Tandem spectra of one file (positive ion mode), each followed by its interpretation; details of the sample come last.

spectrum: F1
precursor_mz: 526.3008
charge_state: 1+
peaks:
  - [249.1486, 16, "C15H21O3+"]
  - [231.1377, 53, "C15H19O2+"]
  - [213.1272, 20, "C15H17O+"]
  - [203.1426, 28, "C14H19O+"]
  - [191.1064, 23, "C12H15O2+"]
  - [189.1271, 13, "C13H17O+"]
  - [185.1317, 21, "C14H17+"]
  - [173.0960, 50, "C12H13O+"]
  - [161.0960, 13, "C11H13O+"]
  - [157.1011, 23, "C12H13+"]
  - [147.0806, 15, "C10H11O+"]
  - [145.1012, 100, "C11H13+"]
  - [143.0857, 23, "C11H11+"]
  - [133.1010, 19, "C10H13+"]
  - [133.0647, 23, "C9H9O+"]
  - [131.0858, 35, "C10H11+"]
  - [130.0775, 13, "C10H10+•"]
  - [129.0698, 19, "C10H9+"]
  - [121.1014, 14, "C9H13+"]
  - [119.0855, 26, "C9H11+"]
  - [117.0702, 32, "C9H9+"]
  - [107.0859, 19, "C8H11+"]
  - [105.0702, 67, "C8H9+"]
  - [95.0496, 79, "C6H7O+"]
  - [93.0702, 20, "C7H9+"]
  - [91.0547, 36, "C7H7+"]
  - [83.0498, 17, "C5H7O+"]
  - [81.0704, 14, "C6H9+"]
Interpretation: Ion C27H44NO9+, likely [M+NH4]+ of C27H40O9; structure open. Energy setting: 27.5.

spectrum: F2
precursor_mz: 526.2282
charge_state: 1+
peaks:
  - [283.0810, 20, "C13H15O7+"]
  - [265.0702, 7, "C13H13O6+"]
  - [227.1277, 5, "C12H19O4+"]
  - [209.1168, 3]
  - [147.0442, 2]
  - [139.0389, 16, "C7H7O3+"]
  - [121.0285, 100, "C7H5O2+"]
  - [111.0445, 2]
  - [109.0288, 3]
  - [97.0288, 4]
  - [95.0496, 6, "C6H7O+"]
  - [85.0654, 3]
  - [85.0290, 4, "C4H5O2+"]
  - [81.0341, 5, "C5H5O+"]
  - [69.0343, 2]
Interpretation: Ion C25H36NO11+, likely [M+NH4]+ of C25H32O11; structure open. Likely class: Fatty Acyls. Energy setting: 27.5.
Ranked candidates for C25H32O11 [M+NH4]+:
  O=C(O)CC1CCC(=O)C1CC=CCCOC1OC(COC(=O)c2ccc(O)cc2)C(O)C(O)C1O (in silico) (19%)
  other (81%)

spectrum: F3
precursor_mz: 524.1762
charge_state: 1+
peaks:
  - [481.1677, 4]
  - [343.1026, 2]
  - [325.0916, 6, "C15H17O8+"]
  - [199.0595, 3]
  - [182.0809, 10, "C9H12NO3+"]
  - [182.0541, 3]
  - [181.0493, 100, "C9H9O4+"]
  - [171.0648, 6, "C8H11O4+"]
  - [166.0493, 3]
  - [165.0546, 7, "C9H9O3+"]
  - [153.0546, 3]
  - [140.0467, 4]
  - [136.0756, 10]
  - [123.0442, 6, "C7H7O2+"]
  - [119.0493, 3]
  - [110.0363, 2]
  - [95.0496, 3]
  - [91.0547, 2]
  - [85.0289, 4]
  - [81.0340, 4, "C5H5O+"]
  - [67.0549, 2]
  - [65.0393, 4, "C5H5+"]
Interpretation: Ion C24H30NO12+, likely [M+NH4]+ of C24H26O12; structure open. Likely class: Tannins. Energy setting: 27.5.
Ranked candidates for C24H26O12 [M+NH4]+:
  COc1cc(C(=O)OCC2OC(Oc3ccccc3C=CC(=O)O)C(O)C(O)C2O)cc(OC)c1O (in silico) (13%)
  other (87%)

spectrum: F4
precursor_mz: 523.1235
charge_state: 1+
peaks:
  - [372.0790, 2]
  - [371.0756, 50, "C19H15O8+"]
  - [283.0596, 3]
  - [209.0439, 2]
  - [191.0336, 86, "C10H7O4+"]
  - [163.0391, 4, "C9H7O3+"]
  - [153.0544, 100, "C8H9O3+"]
  - [138.0310, 10, "C7H6O3+•"]
  - [137.0232, 8, "C7H5O3+"]
  - [107.0494, 6, "C7H7O+"]
  - [95.0495, 2]
  - [91.0547, 2]
  - [89.0390, 2]
  - [79.0548, 6, "C6H7+"]
Interpretation: Tentative composition C27H23O11+. Energy setting: 27.5.

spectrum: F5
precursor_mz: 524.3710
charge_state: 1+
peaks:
  - [524.3704, 25, "C26H55NO7P+ (precursor)"]
  - [506.3593, 9]
  - [184.0732, 98, "C5H15NO4P+"]
  - [124.9999, 29, "C2H6O4P+"]
  - [104.1073, 100, "C5H14NO+"]
  - [98.9846, 5, "H4O4P+"]
  - [86.0969, 49, "C5H12N+"]
  - [71.0862, 2]
  - [71.0737, 7]
  - [60.0816, 18, "C3H10N+"]
  - [57.0707, 3]
Interpretation: Level 3: LPC 18:0 | C26H54NO7P | [M+H]+. Energy setting: 27.5.

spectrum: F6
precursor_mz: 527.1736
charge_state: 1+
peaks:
  - [527.1727, 100, "C22H32NaO13+ (precursor)"]
  - [365.1053, 1, "C12H22NaO11+"]
  - [290.2534, 1]
  - [151.0390, 1, "C8H7O3+"]
  - [55.0327, 1]
Interpretation: Composition C22H32NaO13+; not identified further. Energy setting: 27.5.

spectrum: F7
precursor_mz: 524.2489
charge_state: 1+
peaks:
  - [520.4146, 4]
  - [506.1454, 3]
  - [327.1597, 18, "C20H23O4+"]
  - [295.1337, 13]
  - [289.0528, 8]
  - [266.0496, 3]
  - [192.0661, 9, "C10H10NO3+"]
  - [163.0753, 25, "C10H11O2+"]
  - [163.0600, 15, "C6H11O5+"]
  - [163.0390, 6, "C9H7O3+"]
  - [147.0441, 3]
  - [145.0496, 17, "C6H9O4+"]
  - [137.0596, 100, "C8H9O2+"]
  - [135.0803, 5, "C9H11O+"]
  - [135.0445, 4]
  - [133.0647, 17, "C9H9O+"]
  - [131.0493, 11, "C9H7O+"]
  - [127.0390, 23, "C6H7O3+"]
  - [122.0364, 4]
  - [107.0495, 4]
  - [105.0701, 5, "C8H9+"]
  - [103.0545, 9, "C8H7+"]
  - [103.0393, 32, "C4H7O3+"]
  - [99.0442, 15, "C5H7O2+"]
  - [94.8868, 3]
  - [85.0291, 15, "C4H5O2+"]
  - [69.0754, 15]
Interpretation: Ion C26H38NO10+, likely [M+NH4]+ of C26H34O10; structure open. Energy setting: 27.5.
Ranked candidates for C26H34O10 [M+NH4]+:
  COc1cc(CC(CO)C(COC(=O)CC(C)(O)CC(=O)O)Cc2ccc(O)c(OC)c2)ccc1O (in silico) (13%)
  other (87%)

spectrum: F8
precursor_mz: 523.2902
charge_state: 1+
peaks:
  - [231.1378, 100, "C15H19O2+"]
  - [213.1273, 43, "C15H17O+"]
  - [203.1428, 16, "C14H19O+"]
  - [195.1168, 17, "C15H15+"]
  - [185.1325, 32, "C14H17+"]
  - [173.0960, 35, "C12H13O+"]
  - [171.1168, 9, "C13H15+"]
  - [161.0961, 20, "C11H13O+"]
  - [159.1169, 11, "C12H15+"]
  - [157.1011, 24, "C12H13+"]
  - [155.0853, 19, "C12H11+"]
  - [149.0960, 11, "C10H13O+"]
  - [145.1011, 73, "C11H13+"]
  - [143.0855, 45, "C11H11+"]
  - [142.0778, 9]
  - [133.1012, 10, "C10H13+"]
  - [131.0856, 23, "C10H11+"]
  - [129.0699, 16, "C10H9+"]
  - [128.0621, 11, "C10H8+•"]
  - [119.0857, 13, "C9H11+"]
  - [117.0701, 14, "C9H9+"]
  - [107.0860, 10, "C8H11+"]
  - [105.0702, 28, "C8H9+"]
  - [93.0702, 9, "C7H9+"]
  - [91.0547, 20, "C7H7+"]
  - [83.0497, 41, "C5H7O+"]
  - [81.0705, 16, "C6H9+"]
  - [55.0551, 19, "C4H7+"]
Interpretation: Tentative composition C28H43O9+. Energy setting: 27.5.

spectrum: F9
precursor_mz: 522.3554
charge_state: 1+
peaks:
  - [522.3552, 23, "C26H53NO7P+ (precursor)"]
  - [504.3445, 8, "C26H51NO6P+"]
  - [184.0733, 100, "C5H15NO4P+"]
  - [124.9999, 27, "C2H6O4P+"]
  - [104.1074, 95, "C5H14NO+"]
  - [98.9845, 3]
  - [86.0970, 49, "C5H12N+"]
  - [71.0737, 6]
  - [69.0708, 2]
  - [60.0816, 16, "C3H10N+"]
  - [55.0551, 2]
Interpretation: Fragments are those of a lysophosphatidylcholine. Mass fits LPC 18:1, C26H52NO7P, as [M+H]+. Energy setting: 27.5.

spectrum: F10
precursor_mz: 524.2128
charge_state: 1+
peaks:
  - [524.2165, 2, "C25H34NO11+ (precursor)"]
  - [481.2390, 3]
  - [439.2314, 2]
  - [293.1024, 7, "C15H17O6+"]
  - [289.0518, 2]
  - [275.0911, 5, "C15H15O5+"]
  - [163.0387, 6, "C9H7O3+"]
  - [151.0388, 2]
  - [149.0598, 9, "C9H9O2+"]
  - [147.0442, 3]
  - [137.0599, 4]
  - [131.0492, 100, "C9H7O+"]
  - [127.0393, 2]
  - [109.0289, 2]
  - [103.0546, 28, "C8H7+"]
  - [97.0287, 6, "C5H5O2+"]
  - [91.0546, 2]
  - [85.0289, 3]
  - [81.0340, 5, "C5H5O+"]
  - [69.0650, 6]
Interpretation: Ion C25H34NO11+, likely [M+NH4]+ of C25H30O11; structure open. Energy setting: 27.5.

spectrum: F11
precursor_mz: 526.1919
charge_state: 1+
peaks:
  - [494.1912, 4]
  - [482.2418, 2]
  - [325.1179, 4]
  - [318.1697, 5, "C18H24NO4+"]
  - [313.0902, 5]
  - [295.0814, 8, "C14H15O7+"]
  - [204.0657, 2]
  - [190.0500, 3]
  - [177.0549, 2]
  - [169.0494, 13, "C8H9O4+"]
  - [166.0870, 2]
  - [163.0390, 4]
  - [151.0390, 100, "C8H7O3+"]
  - [147.0444, 2]
  - [125.0599, 4, "C7H9O2+"]
  - [124.0760, 3]
  - [111.0441, 5, "C6H7O2+"]
  - [109.0291, 3]
  - [100.1127, 2]
  - [97.0287, 3]
  - [93.0340, 2]
  - [91.0550, 2]
  - [85.0292, 2]
  - [83.0497, 3]
  - [81.0342, 6, "C5H5O+"]
  - [70.0660, 5]
  - [69.0342, 3]
  - [65.0392, 3]
Interpretation: Ion C24H32NO12+, likely [M+NH4]+ of C24H28O12; structure open. Likely class: Tannins. Energy setting: 27.5.

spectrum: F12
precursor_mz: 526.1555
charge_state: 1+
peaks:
  - [483.2549, 4]
  - [482.2447, 5]
  - [390.1182, 4, "C19H20NO8+"]
  - [285.0751, 7, "C16H13O5+"]
  - [231.0494, 6, "C9H11O7+"]
  - [213.0399, 4]
  - [183.0287, 5, "C8H7O5+"]
  - [163.0390, 17, "C9H7O3+"]
  - [159.0287, 9, "C6H7O5+"]
  - [151.0386, 9, "C8H7O3+"]
  - [145.0494, 16, "C6H9O4+"]
  - [129.0186, 4]
  - [127.0389, 41, "C6H7O3+"]
  - [109.0287, 24, "C6H5O2+"]
  - [105.0188, 15, "C3H5O4+"]
  - [99.0444, 9, "C5H7O2+"]
  - [97.0290, 25, "C5H5O2+"]
  - [93.0704, 4]
  - [91.0548, 100, "C7H7+"]
  - [87.0082, 16, "C3H3O3+"]
  - [85.0290, 34, "C4H5O2+"]
  - [81.0342, 16, "C5H5O+"]
  - [75.0449, 4, "C3H7O2+"]
  - [69.0342, 11, "C4H5O+"]
  - [65.0393, 4]
  - [61.0293, 4]
  - [55.0189, 4]
  - [53.0394, 7, "C4H5+"]
Interpretation: Ion C23H28NO13+, likely [M+NH4]+ of C23H24O13; structure open. Energy setting: 27.5.

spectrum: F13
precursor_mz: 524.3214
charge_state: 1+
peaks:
  - [233.1533, 63, "C15H21O2+"]
  - [215.1426, 72, "C15H19O+"]
  - [205.1588, 14, "C14H21O+"]
  - [197.1326, 21, "C15H17+"]
  - [187.1480, 32, "C14H19+"]
  - [175.1119, 87, "C12H15O+"]
  - [173.1322, 19, "C13H17+"]
  - [159.1161, 38, "C12H15+"]
  - [157.1007, 85, "C12H13+"]
  - [149.0964, 16, "C10H13O+"]
  - [147.1168, 63, "C11H15+"]
  - [145.1010, 58, "C11H13+"]
  - [142.0777, 26, "C11H10+•"]
  - [133.1014, 24, "C10H13+"]
  - [131.0856, 45, "C10H11+"]
  - [119.0857, 58, "C9H11+"]
  - [117.0699, 19, "C9H9+"]
  - [107.0858, 39, "C8H11+"]
  - [105.0701, 66, "C8H9+"]
  - [95.0860, 34, "C7H11+"]
  - [95.0496, 100, "C6H7O+"]
  - [93.0702, 46, "C7H9+"]
  - [91.0548, 27, "C7H7+"]
  - [83.0498, 28, "C5H7O+"]
  - [81.0705, 40, "C6H9+"]
  - [79.0549, 17, "C6H7+"]
  - [67.0550, 15, "C5H7+"]
  - [55.0550, 25, "C4H7+"]
Interpretation: Ion C28H46NO8+, likely [M+NH4]+ of C28H42O8; structure open. Energy setting: 27.5.

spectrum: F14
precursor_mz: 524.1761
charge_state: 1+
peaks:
  - [343.1020, 7, "C15H19O9+"]
  - [325.0910, 5]
  - [199.0601, 8, "C9H11O5+"]
  - [182.0532, 2]
  - [181.0494, 100, "C9H9O4+"]
  - [171.0652, 4, "C8H11O4+"]
  - [155.0701, 3]
  - [153.0546, 5, "C8H9O3+"]
  - [147.0441, 3]
  - [140.0469, 6]
  - [85.0292, 3]
  - [81.0341, 5, "C5H5O+"]
  - [65.0393, 3]
Interpretation: Ion C24H30NO12+, likely [M+NH4]+ of C24H26O12; structure open. Energy setting: 27.5.
Ranked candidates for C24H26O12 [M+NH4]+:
  COc1cc(C(=O)OCC2OC(Oc3ccccc3C=CC(=O)O)C(O)C(O)C2O)cc(OC)c1O (in silico) (13%)
  other (87%)

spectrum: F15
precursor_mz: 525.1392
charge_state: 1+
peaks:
  - [277.0850, 2]
  - [165.0547, 27, "C9H9O3+"]
  - [163.0390, 100, "C9H7O3+"]
  - [145.0284, 12, "C9H5O2+"]
  - [137.0598, 11, "C8H9O2+"]
  - [135.0441, 18, "C8H7O2+"]
  - [117.0337, 7, "C8H5O+"]
  - [107.0495, 3]
  - [91.0547, 2]
  - [89.0391, 6, "C7H5+"]
  - [79.0547, 2]
Interpretation: The ion is best explained as C27H25O11+. Energy setting: 27.5.

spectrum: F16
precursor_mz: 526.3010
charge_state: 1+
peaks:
  - [249.1486, 10, "C15H21O3+"]
  - [231.1375, 41, "C15H19O2+"]
  - [213.1270, 11, "C15H17O+"]
  - [203.1433, 18, "C14H19O+"]
  - [191.1068, 17, "C12H15O2+"]
  - [189.1276, 10, "C13H17O+"]
  - [185.1324, 13, "C14H17+"]
  - [173.0961, 23, "C12H13O+"]
  - [163.1115, 9, "C11H15O+"]
  - [161.0961, 10, "C11H13O+"]
  - [157.1014, 11, "C12H13+"]
  - [149.0960, 8, "C10H13O+"]
  - [145.1011, 100, "C11H13+"]
  - [143.0855, 15, "C11H11+"]
  - [133.1012, 15, "C10H13+"]
  - [133.0646, 15, "C9H9O+"]
  - [131.0857, 20, "C10H11+"]
  - [130.0779, 9]
  - [119.0856, 19, "C9H11+"]
  - [117.0702, 10, "C9H9+"]
  - [109.0650, 9, "C7H9O+"]
  - [107.0859, 14, "C8H11+"]
  - [105.0701, 44, "C8H9+"]
  - [95.0496, 57, "C6H7O+"]
  - [93.0704, 15, "C7H9+"]
  - [91.0546, 13, "C7H7+"]
  - [83.0498, 11, "C5H7O+"]
  - [69.0803, 14]
Interpretation: Ion C27H44NO9+, likely [M+NH4]+ of C27H40O9; structure open. Energy setting: 27.5.

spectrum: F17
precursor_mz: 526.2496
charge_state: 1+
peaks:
  - [327.0714, 10]
  - [273.0598, 22]
  - [249.0597, 15]
  - [241.0704, 16, "C11H13O6+"]
  - [231.0496, 23, "C9H11O7+"]
  - [223.0600, 15, "C11H11O5+"]
  - [213.0394, 9, "C9H9O6+"]
  - [189.0392, 23, "C7H9O6+"]
  - [181.0496, 9, "C9H9O4+"]
  - [151.0388, 10, "C8H7O3+"]
  - [147.0290, 8, "C5H7O5+"]
  - [145.0496, 27, "C6H9O4+"]
  - [127.0390, 74, "C6H7O3+"]
  - [125.0236, 9, "C6H5O3+"]
  - [123.0444, 8, "C7H7O2+"]
  - [115.0392, 9, "C5H7O3+"]
  - [109.0287, 31, "C6H5O2+"]
  - [105.0186, 66, "C3H5O4+"]
  - [103.0393, 14, "C4H7O3+"]
  - [99.0445, 14, "C5H7O2+"]
  - [97.0289, 63, "C5H5O2+"]
  - [87.0082, 40, "C3H3O3+"]
  - [85.0290, 100, "C4H5O2+"]
  - [81.0341, 24, "C5H5O+"]
  - [73.0291, 22, "C3H5O2+"]
  - [69.0705, 14, "C5H9+"]
  - [69.0343, 50, "C4H5O+"]
  - [57.0344, 17, "C3H5O+"]
Interpretation: Ion C22H40NO13+, likely [M+NH4]+ of C22H36O13; structure open. Energy setting: 27.5.

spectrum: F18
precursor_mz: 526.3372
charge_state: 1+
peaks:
  - [256.2630, 28, "C16H34NO+"]
  - [201.1636, 100, "C15H21+"]
  - [173.0960, 7, "C12H13O+"]
  - [169.0861, 16, "C9H13O3+"]
  - [161.1329, 10, "C12H17+"]
  - [159.1166, 33, "C12H15+"]
  - [145.1011, 81, "C11H13+"]
  - [143.0858, 7, "C11H11+"]
  - [133.1011, 12, "C10H13+"]
  - [131.0854, 19, "C10H11+"]
  - [130.0782, 10, "C10H10+•"]
  - [121.1014, 7, "C9H13+"]
  - [119.0858, 16, "C9H11+"]
  - [117.0701, 25, "C9H9+"]
  - [109.1015, 6, "C8H13+"]
  - [107.0858, 10, "C8H11+"]
  - [105.0702, 28, "C8H9+"]
  - [95.0860, 13, "C7H11+"]
  - [93.0704, 13, "C7H9+"]
  - [91.0547, 16, "C7H7+"]
  - [88.0762, 8]
  - [83.0497, 18, "C5H7O+"]
  - [81.0706, 12, "C6H9+"]
  - [79.0549, 8, "C6H7+"]
  - [69.0707, 9, "C5H9+"]
  - [67.0551, 6, "C5H7+"]
  - [57.0707, 7, "C4H9+"]
  - [55.0551, 8, "C4H7+"]
Interpretation: Composition C28H48NO8+; not identified further. Energy setting: 27.5.

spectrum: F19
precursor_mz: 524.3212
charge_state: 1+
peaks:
  - [324.2162, 21]
  - [233.1534, 24]
  - [215.1429, 43, "C15H19O+"]
  - [197.1324, 16, "C15H17+"]
  - [187.1478, 28, "C14H19+"]
  - [175.1117, 100, "C12H15O+"]
  - [173.1326, 13, "C13H17+"]
  - [161.0961, 17, "C11H13O+"]
  - [159.1168, 45, "C12H15+"]
  - [157.1011, 62, "C12H13+"]
  - [147.1168, 33, "C11H15+"]
  - [145.1011, 44, "C11H13+"]
  - [142.0776, 27, "C11H10+•"]
  - [133.1011, 45, "C10H13+"]
  - [131.0856, 66, "C10H11+"]
  - [129.0700, 22, "C10H9+"]
  - [119.0857, 50, "C9H11+"]
  - [117.0700, 36, "C9H9+"]
  - [107.0859, 19, "C8H11+"]
  - [105.0702, 74, "C8H9+"]
  - [95.0861, 13, "C7H11+"]
  - [95.0496, 12, "C6H7O+"]
  - [93.0703, 22, "C7H9+"]
  - [91.0547, 46, "C7H7+"]
  - [83.0498, 20]
  - [81.0706, 25, "C6H9+"]
  - [79.0549, 17, "C6H7+"]
  - [67.0549, 12, "C5H7+"]
Interpretation: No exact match. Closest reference: Chagreslactone, COC12CC3C(C(C)C1=CC(=O)O2)C(O)C(OC(C)=O)C1C(C)(COC(C)=O)CCCC31C ([M+NH4]+ 482.2748), shifted by +42.0470 (+C3H6). Formula C28H42O8, [M+NH4]+. The formula is firmer than the structure. Energy setting: 27.5.

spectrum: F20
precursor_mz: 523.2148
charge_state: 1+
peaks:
  - [523.2140, 38, "C24H36NaO11+ (precursor)"]
  - [479.2243, 4]
  - [325.0682, 3]
  - [297.0666, 2]
  - [289.0528, 100, "C9H14NaO9+"]
  - [287.0373, 5, "C9H12NaO9+"]
  - [245.0624, 11]
  - [243.0474, 2]
  - [229.0817, 7]
  - [181.0500, 2]
  - [164.0427, 4]
  - [163.0388, 10, "C9H7O3+"]
  - [139.0387, 5, "C7H7O3+"]
  - [135.0441, 6, "C8H7O2+"]
  - [126.0550, 2]
  - [111.0444, 4, "C6H7O2+"]
  - [107.0493, 2]
  - [100.1127, 2]
  - [91.0549, 2]
Interpretation: Ion C24H36NaO11+, likely [M+Na]+ of C24H36O11; structure open. Energy setting: 27.5.

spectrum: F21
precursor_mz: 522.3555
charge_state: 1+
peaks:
  - [184.0732, 100, "C5H15NO4P+"]
  - [124.9999, 22, "C2H6O4P+"]
  - [104.1073, 3]
  - [98.9846, 3]
  - [86.0970, 32, "C5H12N+"]
  - [71.0736, 3]
  - [60.0816, 7, "C3H10N+"]
Interpretation: Fragments are those of a lysophosphatidylcholine. Mass fits LPC 18:1, C26H52NO7P, as [M+H]+. Energy setting: 27.5.

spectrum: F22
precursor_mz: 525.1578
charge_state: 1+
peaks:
  - [525.1575, 100, "C22H30NaO13+ (precursor)"]
  - [507.1463, 2]
  - [482.1711, 3]
  - [481.1677, 76, "C21H30NaO11+"]
  - [439.1566, 11, "C19H28NaO10+"]
  - [305.0991, 2]
  - [277.1046, 3, "C13H18NaO5+"]
  - [227.0527, 2]
  - [202.0600, 4]
  - [185.0420, 2]
  - [144.0213, 4]
  - [141.0524, 3]
  - [126.0109, 2]
  - [85.0290, 2]
Interpretation: Ion C22H30NaO13+, likely [M+Na]+ of C22H30O13; structure open. Energy setting: 27.5.
Ranked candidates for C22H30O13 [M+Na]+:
  COc1cc(C=CCO)ccc1OC(CO)COC1OC(COC(=O)CC(=O)O)C(O)C(O)C1O (in silico) (10%)
  other (90%)
